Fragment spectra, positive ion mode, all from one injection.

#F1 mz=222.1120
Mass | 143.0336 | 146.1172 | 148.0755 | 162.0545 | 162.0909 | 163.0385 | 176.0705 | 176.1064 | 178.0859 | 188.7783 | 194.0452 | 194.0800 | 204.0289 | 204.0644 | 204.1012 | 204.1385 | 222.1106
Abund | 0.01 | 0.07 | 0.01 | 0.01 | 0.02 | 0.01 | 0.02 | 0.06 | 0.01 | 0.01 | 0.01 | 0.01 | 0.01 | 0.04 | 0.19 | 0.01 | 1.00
ann | - | - | - | - | C10H12NO+ loss of C2H4O2 | - | C10H10NO2+ loss of C2H6O | C11H14NO+ loss of CH2O2 | C10H12NO2+ loss of C2H4O | - | - | C10H12NO3+ loss of C2H4 | - | - | C12H14NO2+ loss of H2O | - | precursor
Result: The ion is C12H16NO3+. (p = 1.00). RT 59 s.

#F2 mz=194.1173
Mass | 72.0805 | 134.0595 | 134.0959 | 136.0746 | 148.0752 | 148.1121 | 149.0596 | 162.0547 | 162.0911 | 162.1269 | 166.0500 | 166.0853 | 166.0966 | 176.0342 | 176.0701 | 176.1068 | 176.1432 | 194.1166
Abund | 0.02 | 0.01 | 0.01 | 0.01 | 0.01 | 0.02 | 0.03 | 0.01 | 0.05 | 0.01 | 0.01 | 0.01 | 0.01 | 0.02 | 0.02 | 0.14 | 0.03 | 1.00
ann | C4H10N+ | C8H8NO+ loss of C3H8O | C9H12N+ loss of C2H4O2 | C8H10NO+ loss of C3H6O | C9H10NO+ loss of C2H6O | C10H14N+ loss of CH2O2 | C9H9O2+ loss of C2H7N | - | C10H12NO+ loss of CH4O | - | - | C9H12NO2+ loss of C2H4 | - | - | - | C11H14NO+ loss of H2O | - | precursor
Result: Ion C11H16NO2+, likely [M+H]+ of C11H15NO2; structure open. (p = 0.80). RT 39 s.

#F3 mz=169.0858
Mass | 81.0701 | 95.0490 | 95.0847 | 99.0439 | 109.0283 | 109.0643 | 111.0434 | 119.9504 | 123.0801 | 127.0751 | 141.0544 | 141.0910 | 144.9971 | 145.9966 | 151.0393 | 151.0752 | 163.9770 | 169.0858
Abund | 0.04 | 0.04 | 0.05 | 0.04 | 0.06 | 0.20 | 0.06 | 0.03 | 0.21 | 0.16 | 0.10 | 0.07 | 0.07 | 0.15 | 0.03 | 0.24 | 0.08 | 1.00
ann | C6H9+ loss of C3H4O3 | C6H7O+ loss of C3H6O2 | C7H11+ loss of C2H2O3 | C5H7O2+ loss of C4H6O | C6H5O2+ loss of C3H8O | C7H9O+ loss of C2H4O2 | C6H7O2+ loss of C3H6O | - | C8H11O+ loss of CH2O2 | C7H11O2+ loss of C2H2O | C7H9O3+ loss of C2H4 | C8H13O2+ loss of CO | - | - | - | C9H11O2+ loss of H2O | - | precursor
Result: Ion C9H13O3+, likely [M+H]+ of C9H12O3; structure open. (p = 0.79). RT 47 s.

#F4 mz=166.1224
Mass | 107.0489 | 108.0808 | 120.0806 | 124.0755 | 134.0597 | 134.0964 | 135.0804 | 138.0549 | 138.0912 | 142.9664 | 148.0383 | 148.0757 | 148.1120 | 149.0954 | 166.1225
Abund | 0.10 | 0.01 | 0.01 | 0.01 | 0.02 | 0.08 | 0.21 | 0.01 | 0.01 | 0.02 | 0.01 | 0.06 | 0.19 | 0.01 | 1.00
ann | C7H7O+ loss of C3H9N | - | C8H10N+ loss of C2H6O | - | - | C9H12N+ loss of CH4O | C9H11O+ loss of CH5N | - | C8H12NO+ loss of C2H4 | - | - | - | C10H14N+ loss of H2O | - | precursor
Result: The ion is C10H16NO+. Likely class: Benzene and substituted derivatives. (p = 1.00). RT 39 s.

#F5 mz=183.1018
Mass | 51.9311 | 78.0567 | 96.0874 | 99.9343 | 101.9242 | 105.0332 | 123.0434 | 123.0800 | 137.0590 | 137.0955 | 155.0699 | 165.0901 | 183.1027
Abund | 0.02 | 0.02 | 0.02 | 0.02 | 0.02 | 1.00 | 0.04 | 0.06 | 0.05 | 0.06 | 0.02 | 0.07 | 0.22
ann | - | - | - | - | - | C7H5O+ loss of C3H10O2 | C7H7O2+ loss of C3H8O | C8H11O+ loss of C2H4O2 | C8H9O2+ loss of C2H6O | C9H13O+ loss of CH2O2 | - | C10H13O2+ loss of H2O | precursor
Result: Ion C10H15O3+, likely [M+H]+ of C10H14O3; structure open. (p = 0.97). RT 30 s.

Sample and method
Source given for the study: environmental samples
Mass spectrometer: LTQ Orbitrap Elite
Latitude and longitude as deposited: 32.54 N, 117.12 W
Method: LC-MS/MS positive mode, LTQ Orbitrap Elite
Site: Border Field
Setting: coastal air
Material: aerosol
Study: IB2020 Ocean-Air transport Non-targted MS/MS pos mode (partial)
